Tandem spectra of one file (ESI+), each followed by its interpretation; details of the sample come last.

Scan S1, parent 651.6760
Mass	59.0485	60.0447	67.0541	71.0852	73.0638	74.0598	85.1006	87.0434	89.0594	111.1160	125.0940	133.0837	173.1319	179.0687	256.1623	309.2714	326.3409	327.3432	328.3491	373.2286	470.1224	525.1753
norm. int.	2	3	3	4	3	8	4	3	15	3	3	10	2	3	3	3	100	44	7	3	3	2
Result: Composition C42H87N2O2+; not identified further. (p = 0.98). RT 7.2 min.
Annotated peaks: 71.0852 C5H11+ | 74.0598 C3H8NO+ | 85.1006 C6H13+ | 326.3409 C21H44NO+

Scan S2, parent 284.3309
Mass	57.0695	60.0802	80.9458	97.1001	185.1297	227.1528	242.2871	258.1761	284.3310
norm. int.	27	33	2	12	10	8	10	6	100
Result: Composition C19H42N+; not identified further. (p = 1.00). RT 12.4 min.
Annotated peaks: 57.0695 C4H9+ | 60.0802 C3H10N+ | 97.1001 C7H13+ | 284.3310 C19H42N+ (precursor)

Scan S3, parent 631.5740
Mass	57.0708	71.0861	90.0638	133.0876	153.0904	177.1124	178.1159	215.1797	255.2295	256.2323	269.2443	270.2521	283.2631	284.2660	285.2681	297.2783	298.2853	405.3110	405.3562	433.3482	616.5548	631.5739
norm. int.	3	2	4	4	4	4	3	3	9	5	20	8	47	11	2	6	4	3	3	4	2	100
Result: Unassigned. RT 13.6 min.

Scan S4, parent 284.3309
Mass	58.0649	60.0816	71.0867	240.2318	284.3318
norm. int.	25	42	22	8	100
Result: Composition C19H42N+; not identified further. (p = 1.00). RT 11.0 min.
Annotated peaks: 58.0649 C3H8N+ | 60.0816 C3H10N+ | 284.3318 C19H42N+ (precursor)

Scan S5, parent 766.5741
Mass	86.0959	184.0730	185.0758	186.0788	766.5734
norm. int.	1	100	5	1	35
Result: Composition C44H81NO7P+; not identified further. (p = 0.98). RT 8.7 min.
Annotated peaks: 184.0730 C5H15NO4P+ | 766.5734 C44H81NO7P+ (precursor)

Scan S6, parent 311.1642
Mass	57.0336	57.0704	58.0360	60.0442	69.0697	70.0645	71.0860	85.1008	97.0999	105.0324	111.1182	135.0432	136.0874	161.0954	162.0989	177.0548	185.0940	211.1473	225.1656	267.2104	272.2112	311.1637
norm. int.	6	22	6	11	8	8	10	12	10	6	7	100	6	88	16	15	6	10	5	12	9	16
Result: Composition C20H23O3+; not identified further. (p = 1.00). RT 5.9 min.
Annotated peaks: 57.0336 C3H5O+ | 57.0704 C4H9+ | 69.0697 C5H9+ | 71.0860 C5H11+ | 85.1008 C6H13+ | 135.0432 C8H7O2+ | 161.0954 C11H13O+ | 177.0548 C10H9O3+ | 211.1473 C16H19+ | 311.1637 C20H23O3+ (precursor)

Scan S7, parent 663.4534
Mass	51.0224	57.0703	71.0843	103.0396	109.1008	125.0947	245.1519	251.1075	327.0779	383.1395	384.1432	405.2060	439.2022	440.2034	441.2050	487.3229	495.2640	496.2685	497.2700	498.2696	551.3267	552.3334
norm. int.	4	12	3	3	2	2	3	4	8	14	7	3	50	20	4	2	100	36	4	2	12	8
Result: No annotation. RT 10.7 min.

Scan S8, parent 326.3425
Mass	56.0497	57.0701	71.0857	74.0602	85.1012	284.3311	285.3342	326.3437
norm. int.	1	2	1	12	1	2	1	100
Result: Ion C21H44NO+, likely [M+H]+ of C21H43NO; structure open. (p = 0.94). RT 7.0 min.
Candidates for C21H43NO [M+H]+, with the chance of each: N-methyl-N-octadecylacetamide, CCCCCCCCCCCCCCCCCCN(C)C(C)=O (0.29) | other (0.71)
Annotated peaks: 56.0497 C3H6N+ | 57.0701 C4H9+ | 71.0857 C5H11+ | 74.0602 C3H8NO+ | 85.1012 C6H13+ | 284.3311 C19H42N+ | 326.3437 C21H44NO+ (precursor)

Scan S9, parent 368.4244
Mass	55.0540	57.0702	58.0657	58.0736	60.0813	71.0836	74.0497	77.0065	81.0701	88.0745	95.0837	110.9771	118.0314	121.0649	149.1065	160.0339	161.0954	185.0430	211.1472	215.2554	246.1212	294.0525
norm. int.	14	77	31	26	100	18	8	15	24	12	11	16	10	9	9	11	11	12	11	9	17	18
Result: Composition C25H54N+; not identified further. (p = 0.97). RT 5.6 min.
Candidates for C25H54N [M]+, with the chance of each: docosyl(trimethyl)azanium, CCCCCCCCCCCCCCCCCCCCCC[N+](C)(C)C (0.30) | other (0.70)
Annotated peaks: 55.0540 C4H7+ | 57.0702 C4H9+ | 58.0657 C3H8N+ | 60.0813 C3H10N+

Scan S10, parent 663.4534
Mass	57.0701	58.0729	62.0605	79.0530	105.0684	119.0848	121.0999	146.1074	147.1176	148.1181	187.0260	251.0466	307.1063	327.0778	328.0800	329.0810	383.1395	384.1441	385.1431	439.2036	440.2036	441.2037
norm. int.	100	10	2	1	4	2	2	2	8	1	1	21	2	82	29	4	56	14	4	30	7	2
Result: Ion C42H64O4P+, likely [M+H]+ of C42H63O4P; structure open. (p = 0.96). RT 11.6 min.
Candidates for C42H63O4P [M+H]+, with the chance of each: Tris(2,4-di-tert-butylphenyl)phosphate, CC(C)(C)c1ccc(OP(=O)(Oc2ccc(C(C)(C)C)cc2C(C)(C)C)Oc2ccc(C(C)(C)C)cc2C(C)(C)C)c(C(C)(C)C)c1 (0.47) | tris[2-(2,4,4-trimethylpentan-2-yl)phenyl] phosphate, CC(C)(C)CC(C)(C)c1ccccc1OP(=O)(Oc1ccccc1C(C)(C)CC(C)(C)C)Oc1ccccc1C(C)(C)CC(C)(C)C (0.05) | other (0.48)
Annotated peaks: 57.0701 C4H9+ | 147.1176 C11H15+ | 251.0466 C12H12O4P+ | 327.0778 C18H16O4P+ | 383.1395 C22H24O4P+ | 439.2036 C26H32O4P+

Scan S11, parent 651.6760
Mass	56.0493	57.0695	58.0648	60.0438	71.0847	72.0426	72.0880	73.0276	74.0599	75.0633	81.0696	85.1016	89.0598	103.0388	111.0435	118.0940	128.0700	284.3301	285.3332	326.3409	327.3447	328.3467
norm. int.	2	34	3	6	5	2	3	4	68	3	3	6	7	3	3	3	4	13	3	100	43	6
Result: Composition C42H87N2O2+; not identified further. (p = 0.98). RT 6.7 min.
Annotated peaks: 57.0695 C4H9+ | 60.0438 C2H6NO+ | 71.0847 C5H11+ | 73.0276 C3H5O2+ | 74.0599 C3H8NO+ | 85.1016 C6H13+ | 284.3301 C19H42N+ | 326.3409 C21H44NO+

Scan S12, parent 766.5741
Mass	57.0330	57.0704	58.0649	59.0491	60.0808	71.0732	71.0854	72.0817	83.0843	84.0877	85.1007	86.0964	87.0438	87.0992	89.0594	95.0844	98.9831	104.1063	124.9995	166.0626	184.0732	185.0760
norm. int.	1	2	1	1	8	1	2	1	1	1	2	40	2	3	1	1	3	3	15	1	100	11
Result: ether phosphatidylcholine; PC O-36:5; C44H80NO7P; [M+H]+. Only the total of carbons and double bonds is known. RT 7.7 min.
Annotated peaks: 60.0808 C3H10N+ | 86.0964 C5H12N+ | 124.9995 C2H6O4P+ | 184.0732 C5H15NO4P+

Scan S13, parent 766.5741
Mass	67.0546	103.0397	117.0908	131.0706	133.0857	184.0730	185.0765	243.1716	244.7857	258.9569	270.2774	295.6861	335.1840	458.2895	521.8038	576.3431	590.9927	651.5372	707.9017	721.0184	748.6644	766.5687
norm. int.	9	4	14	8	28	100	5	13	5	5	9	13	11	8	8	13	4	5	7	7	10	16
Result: [M+H]+ of PC O-36:5, C44H80NO7P (rule-based lipid annotation). Only the total of carbons and double bonds is known. RT 14.7 min.
Annotated peaks: 67.0546 C5H7+ | 117.0908 C6H13O2+ | 131.0706 C6H11O3+ | 184.0730 C5H15NO4P+ | 270.2774 C17H36NO+ | 651.5372 C43H71O4+ | 766.5687 C44H81NO7P+ (precursor)

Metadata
Acquired on: 6545 Q-TOF LC/MS
Run type: blank
Method: Agilent 6545 Q-TOF LC/MS
Study: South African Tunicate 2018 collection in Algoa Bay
